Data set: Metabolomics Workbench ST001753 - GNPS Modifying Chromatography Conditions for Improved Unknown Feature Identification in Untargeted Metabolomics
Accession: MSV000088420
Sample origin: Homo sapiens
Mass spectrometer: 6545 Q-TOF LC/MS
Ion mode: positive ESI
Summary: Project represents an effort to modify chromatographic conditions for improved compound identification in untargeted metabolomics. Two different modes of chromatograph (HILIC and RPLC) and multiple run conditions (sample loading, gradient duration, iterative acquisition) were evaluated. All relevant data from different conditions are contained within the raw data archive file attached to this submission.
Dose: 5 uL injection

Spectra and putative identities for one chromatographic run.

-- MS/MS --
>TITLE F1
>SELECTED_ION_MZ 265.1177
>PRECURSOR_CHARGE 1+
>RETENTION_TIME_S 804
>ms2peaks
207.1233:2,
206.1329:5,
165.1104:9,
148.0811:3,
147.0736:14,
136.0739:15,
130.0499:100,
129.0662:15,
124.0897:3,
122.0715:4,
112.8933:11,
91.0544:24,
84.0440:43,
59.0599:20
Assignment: C13H16N2O4, seen as [M+H]+. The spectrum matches Phenylacetylglutamine, NC(=O)CCC(NC(=O)Cc1ccccc1)C(=O)O (MSI level 2).
Fragment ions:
130.0499: C5H8NO3+ (piece *C(CCC(N)=O)C(=O)O)
129.0662: C5H9N2O2+ loss of C8H8O2
91.0544: C7H7+ benzyl/tropylium
84.0440: C4H6NO+ loss of C9H11NO3

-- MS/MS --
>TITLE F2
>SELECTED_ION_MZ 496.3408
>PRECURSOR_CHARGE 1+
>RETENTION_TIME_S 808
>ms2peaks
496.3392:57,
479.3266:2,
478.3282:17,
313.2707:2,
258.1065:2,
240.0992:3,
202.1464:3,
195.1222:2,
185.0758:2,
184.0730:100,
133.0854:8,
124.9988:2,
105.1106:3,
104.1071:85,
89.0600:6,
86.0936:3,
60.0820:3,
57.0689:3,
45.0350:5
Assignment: [M+H]+ of LPC 16:0, C24H50NO7P (rule-based lipid annotation).
Fragment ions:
496.3392: C24H51NO7P+ (precursor)
478.3282: C24H49NO6P+ loss of H2O
184.0730: C5H15NO4P+
104.1071: C5H14NO+

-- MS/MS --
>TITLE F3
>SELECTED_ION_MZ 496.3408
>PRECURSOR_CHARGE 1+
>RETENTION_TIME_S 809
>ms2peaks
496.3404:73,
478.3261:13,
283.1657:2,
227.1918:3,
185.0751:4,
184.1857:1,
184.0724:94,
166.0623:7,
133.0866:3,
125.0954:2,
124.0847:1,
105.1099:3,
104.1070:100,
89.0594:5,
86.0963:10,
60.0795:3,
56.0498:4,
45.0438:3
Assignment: Lipid: LPC 16:0 (C24H50NO7P, [M+H]+). Branching and the place of the chain on the backbone are not determined.
Fragment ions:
496.3404: C24H51NO7P+ (precursor)
478.3261: C24H49NO6P+ loss of H2O
184.0724: C5H15NO4P+
166.0623: C5H13NO3P+
104.1070: C5H14NO+
86.0963: C5H12N+
56.0498: C3H6N+

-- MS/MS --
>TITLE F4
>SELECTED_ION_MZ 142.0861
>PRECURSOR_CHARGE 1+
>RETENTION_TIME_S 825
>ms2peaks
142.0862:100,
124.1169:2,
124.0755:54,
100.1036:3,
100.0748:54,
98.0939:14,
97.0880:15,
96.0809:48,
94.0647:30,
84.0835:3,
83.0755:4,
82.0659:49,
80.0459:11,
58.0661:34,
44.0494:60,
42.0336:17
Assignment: Likely formula C7H11NO2 ([M+H]+, ion C7H12NO2+).
Fragment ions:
142.0862: C7H12NO2+ (precursor)
124.0755: C7H10NO+ loss of H2O
100.0748: C5H10NO+ loss of C2H2O
96.0809: C6H10N+ loss of CH2O2
94.0647: C6H8N+ loss of CH4O2
82.0659: C5H8N+ loss of C2H4O2
44.0494: C2H6N+ loss of C5H6O2
42.0336: C2H4N+ loss of C5H8O2
Ranked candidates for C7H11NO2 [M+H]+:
Arecaidine, CN1CCC=C(C(=O)O)C1 0.35
1,1-dimethyl-2,3-dihydropyrrol-1-ium-4-carboxylate, C[N+]1(C)C=C(C(=O)[O-])CC1 0.03
something else 0.62

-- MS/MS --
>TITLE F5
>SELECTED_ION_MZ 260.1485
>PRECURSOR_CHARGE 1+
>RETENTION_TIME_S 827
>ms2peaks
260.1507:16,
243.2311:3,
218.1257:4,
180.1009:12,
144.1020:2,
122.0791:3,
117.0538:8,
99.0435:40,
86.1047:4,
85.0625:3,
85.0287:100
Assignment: Level 3: CAR 5:1;O | C12H21NO5 | [M+H]+.
Fragment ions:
260.1507: C12H22NO5+ (precursor)
180.1009: C10H14NO2+ loss of C2H8O3
117.0538: C5H9O3+ loss of C7H13NO2
99.0435: C5H7O2+ loss of C7H15NO3
85.0287: C4H5O2+ loss of C8H17NO3

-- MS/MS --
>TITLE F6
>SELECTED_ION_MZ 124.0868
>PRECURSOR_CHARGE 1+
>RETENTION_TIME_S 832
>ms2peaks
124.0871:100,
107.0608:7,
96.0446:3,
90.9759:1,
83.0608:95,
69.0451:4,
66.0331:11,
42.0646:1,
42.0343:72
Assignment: Composition C6H10N3+; not identified further.
Fragment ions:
124.0871: C6H10N3+ (precursor)
107.0608: C6H7N2+ loss of NH3
83.0608: C4H7N2+ loss of C2H3N
69.0451: C3H5N2+ loss of C3H5N
66.0331: C4H4N+ loss of C2H6N2
42.0343: C2H4N+ loss of C4H6N2

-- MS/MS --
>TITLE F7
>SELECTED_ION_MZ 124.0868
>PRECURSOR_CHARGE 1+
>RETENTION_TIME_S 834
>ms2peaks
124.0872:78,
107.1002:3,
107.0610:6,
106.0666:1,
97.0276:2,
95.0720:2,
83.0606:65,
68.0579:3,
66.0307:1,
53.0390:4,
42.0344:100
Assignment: Composition C6H10N3+; not identified further.
Fragment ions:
124.0872: C6H10N3+ (precursor)
107.0610: C6H7N2+ loss of NH3
83.0606: C4H7N2+ loss of C2H3N
42.0344: C2H4N+ loss of C4H6N2

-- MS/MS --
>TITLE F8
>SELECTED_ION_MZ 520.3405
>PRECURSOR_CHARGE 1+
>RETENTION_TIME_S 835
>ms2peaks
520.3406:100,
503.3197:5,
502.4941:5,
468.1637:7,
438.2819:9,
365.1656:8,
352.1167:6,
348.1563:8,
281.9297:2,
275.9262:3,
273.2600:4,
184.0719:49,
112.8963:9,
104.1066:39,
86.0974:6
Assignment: Lipid: LPC 18:2 (C26H50NO7P, [M+H]+).
Fragment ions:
520.3406: C26H51NO7P+ (precursor)
348.1563: C15H27NO6P+ loss of C11H24O
184.0719: C9H12O4+•
104.1066: C5H14NO+
